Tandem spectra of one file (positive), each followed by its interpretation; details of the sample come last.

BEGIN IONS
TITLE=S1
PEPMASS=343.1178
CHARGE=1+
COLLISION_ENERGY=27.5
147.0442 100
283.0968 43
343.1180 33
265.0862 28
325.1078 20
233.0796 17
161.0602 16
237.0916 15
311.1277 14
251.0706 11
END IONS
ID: Composition C19H19O6+; not identified further.
Peaks: 343.1180 C19H19O6+ (precursor); 325.1078 C19H17O5+; 283.0968 C17H15O4+; 265.0862 C17H13O3+; 251.0706 C16H11O3+; 237.0916 C16H13O2+; 161.0602 C10H9O2+; 147.0442 C9H7O2+

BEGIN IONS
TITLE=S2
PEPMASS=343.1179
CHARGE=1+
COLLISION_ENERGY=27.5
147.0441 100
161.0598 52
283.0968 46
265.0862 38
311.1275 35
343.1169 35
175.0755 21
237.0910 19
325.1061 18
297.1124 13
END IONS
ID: Composition C19H19O6+; not identified further.
Peaks: 343.1169 C19H19O6+ (precursor); 297.1124 C18H17O4+; 283.0968 C17H15O4+; 265.0862 C17H13O3+; 237.0910 C16H13O2+; 175.0755 C11H11O2+; 161.0598 C10H9O2+; 147.0441 C9H7O2+

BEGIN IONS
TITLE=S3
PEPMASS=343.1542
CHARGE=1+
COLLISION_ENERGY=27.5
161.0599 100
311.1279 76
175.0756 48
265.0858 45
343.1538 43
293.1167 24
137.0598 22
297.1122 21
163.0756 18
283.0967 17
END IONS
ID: Composition C20H23O5+; not identified further.
Peaks: 343.1538 C20H23O5+ (precursor); 311.1279 C19H19O4+; 297.1122 C18H17O4+; 283.0967 C17H15O4+; 265.0858 C17H13O3+; 175.0756 C11H11O2+; 163.0756 C10H11O2+; 161.0599 C10H9O2+; 137.0598 C8H9O2+

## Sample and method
Source given for the study: Adiantum capillus-veneris
Instrument: Q Exactive
Data set: Reference metabolome of Adiantum capillus-veneris, several tissues, redundant spectra removed
